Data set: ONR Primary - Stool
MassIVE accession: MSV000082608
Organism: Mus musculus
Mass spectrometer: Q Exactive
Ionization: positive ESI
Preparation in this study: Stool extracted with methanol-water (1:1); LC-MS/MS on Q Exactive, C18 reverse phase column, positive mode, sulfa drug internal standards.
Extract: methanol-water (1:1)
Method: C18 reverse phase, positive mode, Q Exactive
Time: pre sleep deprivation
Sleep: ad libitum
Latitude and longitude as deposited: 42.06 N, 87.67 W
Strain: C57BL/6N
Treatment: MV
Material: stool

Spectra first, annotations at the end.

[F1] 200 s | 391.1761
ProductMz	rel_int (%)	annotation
65.8934	3
72.0810	4
91.9844	4
104.0315	4
130.0650	32	C9H8N+
132.0810	22	C9H10N+
144.0806	10	C10H10N+
159.0916	100	C10H11N2+
170.0599	31	C11H8NO+
217.0987	4
245.0913	44	C13H13N2O3+ (loss of C9H10N2)
374.1490	8	C22H20N3O3+ (loss of NH3)
[F2] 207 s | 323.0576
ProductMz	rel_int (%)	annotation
57.0342	6	C3H5O+
59.0495	9	C3H7O+
60.0126	5
107.0491	41	C7H7O+
123.0438	100	C7H7O2+
131.0489	10	C9H7O+ (loss of C6H8O5S)
133.0645	90	C9H9O+ (loss of C6H6O5S)
134.0591	8
176.0631	7
187.0056	13	C7H7O4S+ (loss of C8H8O2)
304.8830	6
323.0600	9	C15H15O6S+ precursor
[F3] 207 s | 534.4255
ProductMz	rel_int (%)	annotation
71.0713	4
72.0810	73	C4H10N+
91.9126	5
379.4095	5
428.3138	7
446.3252	78	C27H44NO4+ (loss of C4H12N2)
463.3509	6	C27H47N2O4+ (loss of C4H9N)
517.3964	37
534.4262	100	C31H56N3O4+ precursor
[F4] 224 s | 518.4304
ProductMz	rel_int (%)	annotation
72.0809	23	C4H10N+
104.1067	8	C5H14NO+
112.0753	2	C6H10NO+
112.1119	3	C7H14N+
114.0905	2	C6H12NO+
146.9813	2
247.3090	2
319.2428	2
331.1792	1
394.3088	8
412.3206	9
430.3342	6
447.3550	2
476.0089	1
483.3958	6	C31H51N2O2+ (loss of H2O + NH3)
500.4199	3	C31H54N3O2+ (loss of H2O)
501.4047	15	C31H53N2O3+ (loss of NH3)
518.4305	100	C31H56N3O3+ precursor
[F5] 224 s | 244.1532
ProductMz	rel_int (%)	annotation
63.0105	5
67.0548	25	C5H7+ (loss of C7H15NO4)
70.0659	5	C4H8N+ (loss of C8H14O4)
76.0395	50	C2H6NO2+ (loss of C10H16O2)
81.0701	23	C6H9+ (loss of C6H13NO4)
88.9301	6
91.9145	6
109.1011	100	C8H13+ (loss of C4H9NO4)
110.0848	6
123.1168	9	C9H15+ (loss of C3H7NO4)
127.1116	52	C8H15O+ (loss of C4H7NO3)
133.1013	28	C10H13+ (loss of C2H9NO4)
151.1122	9	C10H15O+ (loss of C2H7NO3)
180.1386	8	C11H18NO+ (loss of CH2O2 + H2O)
184.9594	6
244.1544	28	C12H22NO4+ precursor
[F6] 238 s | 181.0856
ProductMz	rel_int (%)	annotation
52.9414	5
56.9651	9
62.9956	6
79.0543	9	C6H7+ (loss of C4H6O3)
90.0954	6
91.0544	6	C7H7+ (loss of C3H6O3)
93.0704	9	C7H9+ (loss of C3H4O3)
116.9715	25
119.0855	7	C9H11+ (loss of CH2O3)
120.0809	8
121.1009	46
135.0804	100	C9H11O+ (loss of CH2O2)
138.0912	11
140.0677	13
140.9512	8
163.0869	7
163.1114	12
181.0858	11	C10H13O3+ precursor
[F7] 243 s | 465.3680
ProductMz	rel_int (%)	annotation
58.0655	2	C3H8N+
75.0917	2	C3H11N2+
112.0756	18	C6H10NO+
114.0911	3	C6H12NO+
185.1323	2	C14H17+
311.2359	3
319.2418	3	C24H31+ (loss of C3H18N2O4)
337.2509	2	C24H33O+ (loss of C3H16N2O3)
394.3092	40	C27H40NO+ (loss of H9NO3)
395.3134	5
411.3354	12	C27H43N2O+ (loss of 3 H2O)
412.3209	33	C27H42NO2+ (loss of 2 H2O + NH3)
413.3260	3
429.3470	17	C27H45N2O2+ (loss of 2 H2O)
430.3329	14	C27H44NO3+ (loss of H2O + NH3)
447.3569	18	C27H47N2O3+ (loss of H2O)
448.3453	9
465.3680	100	C27H49N2O4+ precursor
[F8] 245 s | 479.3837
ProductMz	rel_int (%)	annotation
70.0654	2
72.0809	29	C4H10N+
89.1070	4	C4H13N2+
126.0218	3
128.1069	2	C7H14NO+
145.1008	2	C11H13+
154.1225	3	C9H16NO+
209.1317	3	C16H17+
213.1619	3
251.1788	2
319.2436	2
337.2515	9
408.3243	10	C28H42NO+ (loss of H9NO3)
425.3526	23	C28H45N2O+ (loss of 3 H2O)
443.3610	21	C28H47N2O2+ (loss of 2 H2O)
461.3741	10	C28H49N2O3+ (loss of H2O)
462.2612	4
479.3831	100	C28H51N2O4+ precursor
[F9] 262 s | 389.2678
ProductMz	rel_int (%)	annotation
93.0698	11
95.0854	16	C7H11+
107.0853	10	C8H11+
119.0854	10	C9H11+
157.1008	12	C12H13+
159.1164	13	C12H15+
175.1115	9	C12H15O+
199.1481	10	C15H19+ (loss of C9H18O4)
209.1320	9	C16H17+ (loss of C8H20O4)
211.1479	10	C16H19+ (loss of C8H18O4)
227.1430	18	C16H19O+ (loss of C8H18O3)
229.1584	18	C16H21O+ (loss of C8H16O3)
317.2261	11	C24H29+ (loss of H8O4)
335.2363	41	C24H31O+ (loss of 3 H2O)
353.2471	100	C24H33O2+ (loss of 2 H2O)
354.2493	9
371.2574	81	C24H35O3+ (loss of H2O)
389.2680	46	C24H37O4+ precursor
[F10] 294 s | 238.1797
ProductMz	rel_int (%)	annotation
57.0339	9	C3H5O+ (loss of C11H19NO)
67.0546	7	C5H7+ (loss of C9H17NO2)
69.0702	7	C5H9+ (loss of C9H15NO2)
81.0697	9	C6H9+ (loss of C8H15NO2)
84.0806	12	C5H10N+ (loss of C9H14O2)
91.9123	5
95.0851	7	C7H11+ (loss of C7H13NO2)
109.1010	62	C8H13+ (loss of C6H11NO2)
121.1010	11	C9H13+ (loss of C5H11NO2)
127.1116	88	C8H15O+ (loss of C6H9NO)
152.1431	8	C10H18N+ (loss of C4H6O2)
192.1740	11	C13H22N+ (loss of CH2O2)
210.1849	22	C13H24NO+ (loss of CO)
238.1794	100	C14H24NO2+ precursor
[F11] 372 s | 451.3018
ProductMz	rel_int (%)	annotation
56.9075	2
89.0688	2
115.0363	39	C3H8NaO3+
156.1878	2
284.0641	2
451.3015	100	C24H44NaO6+ precursor
[F12] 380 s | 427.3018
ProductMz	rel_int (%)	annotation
91.9127	1
95.0857	1
109.1005	1
115.0363	33	C3H8NaO3+
123.1154	1
149.0955	2	C10H13O+
149.1316	1
175.1252	1
204.1846	1
335.2519	2
427.3022	100	C22H44NaO6+ precursor
[F13] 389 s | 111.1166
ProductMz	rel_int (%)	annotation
53.0027	3
55.0546	33	C4H7+ (loss of C4H8)
67.0545	3
69.0701	100	C5H9+ (loss of C3H6)
70.0735	3
70.9420	14
70.9581	2
87.0040	8
88.0042	3
88.9522	8
93.0698	2
[F14] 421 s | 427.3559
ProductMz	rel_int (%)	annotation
81.0699	34	C6H9+
95.0854	87	C7H11+
107.0854	47	C8H11+
109.1010	88	C8H13+
121.1011	52	C9H13+
123.1166	37	C9H15+
133.1009	31	C10H13+
135.1166	42	C10H15+
147.1169	37	C11H15+
149.1324	30	C11H17+
161.1324	30	C12H17+
175.1480	33	C13H19+
177.1635	38	C13H21+
189.1639	40	C14H21+
201.1640	35	C15H21+
203.1791	35	C15H23+
409.3477	55	C29H45O+ (loss of H2O)
427.3580	100	C29H47O2+ precursor
[F15] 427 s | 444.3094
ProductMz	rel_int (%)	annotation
67.0544	13	C5H7+
81.0700	14	C6H9+
95.0854	49	C7H11+
96.0887	25
107.0854	14	C8H11+
109.1011	13	C8H13+
111.0802	14	C7H11O+
122.1043	13
134.1039	9
135.1167	12	C10H15+
136.0759	53	C8H10NO+
149.0966	9	C10H13O+
163.1115	9	C11H15O+
165.0546	33	C9H9O3+
165.0905	100	C10H13O2+
166.0941	15
182.0809	52	C9H12NO3+
398.3048	9	C26H40NO2+ (loss of CH2O2)

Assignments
F1 (391.1761): Level 3: C22H22N4O3 | [M+H]+ | H-trp-trp-oh or isomer | C(c1c[nH]c2ccccc12)C(N)C(=O)NC(Cc1c[nH]c2ccccc12)C(=O)O. Belongs to Organic acids and derivatives > Carboxylic acids and derivatives.
F2 (323.0576): Ion C15H15O6S+, likely [M+H]+ of C15H14O6S; structure open.
Ranked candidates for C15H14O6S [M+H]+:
- O=S(=O)(O)Oc1ccc(C2COc3cc(O)ccc3C2)cc1, p=31%
- other, p=69%
F3 (534.4255): Ion C31H56N3O4+, likely [M+H]+ of C31H55N3O4; structure open. Likely class: Steroids and steroid derivatives.
Ranked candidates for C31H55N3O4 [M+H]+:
- CC(CCC(=O)NCCCNCCCCN)C1CCC2C3C(=O)C(O)C4CC(O)CCC4(C)C3CCC12C (in silico), p=13%
- CC(CCC(=O)NCCCNCCCCN)C1CCC2C3C(O)CC4CC(O)CCC4(C)C3CC(=O)C12C (in silico), p=4%
- other, p=83%
F4 (518.4304): Ion formula C31H56N3O3+; adduct and structure open. Likely class: Steroids and steroid derivatives.
F5 (244.1532): Ion formula C12H22NO4+; adduct and structure open. Likely class: Carboxylic acids and derivatives.
F6 (181.0856): Ion C10H13O3+, likely [M+H]+ of C10H12O3; structure open.
F7 (465.3680): Ion formula C27H49N2O4+; adduct and structure open. Likely class: Steroids and steroid derivatives.
F8 (479.3837): Level 3: C28H50N2O4 | [M+H]+ | Putrescine-CA or isomer | CC(CCC(=O)NCCCCN)C1CCC2C3C(O)CC4CC(O)CCC4(C)C3CC(O)C12C
F9 (389.2678): Level 2: 3alpha,6beta,7beta,12alpha-Tetrahydroxy-5beta-cholan-24-oic Acid | C24H40O6 | [M+H-2H2O]+ | CC(CCC(=O)O)C1CCC2C3C(O)C(O)C4CC(O)CCC4(C)C3CC(O)C12C. Class: Lipids and lipid-like molecules / Steroids and steroid derivatives.
F10 (238.1797): Ion formula C14H24NO2+; adduct and structure open.
F11 (451.3018): Ion formula C24H44NaO6+; adduct and structure open.
Ranked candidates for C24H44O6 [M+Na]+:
- Triheptanoin, CCCCCCC(=O)OCC(COC(=O)CCCCCC)OC(=O)CCCCCC, p=32%
- Sorbitan monooleate, CCCCCCCCC=CCCCCCCCC(=O)OCC(O)C1OCC(O)C1O, p=15%
- Stearolac, CCCCCCCCCCCCCCCCCC(=O)OC(C)C(=O)OC(C)C(=O)O, p=6%
- other, p=47%
F12 (427.3018): Ion C22H44NaO6+, likely [M+Na]+ of C22H44O6; structure open.
F13 (111.1166): Ion formula C8H15+; adduct and structure open.
F14 (427.3559): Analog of Betulonic acid (C=C(C)C1CCC2(C(=O)O)CCC3(C)C(CCC4C5(C)CCC(=O)C(C)(C)C5CCC43C)C12); mass difference -27.9949, -CO. Formula C29H46O2, [M+H]+. Treat the relationship as a lead only.
F15 (444.3094): Level 3: C27H41NO4 | [M+H]+ | FA 18:2 amide of tyrosine or isomer. (N-acyl amide)
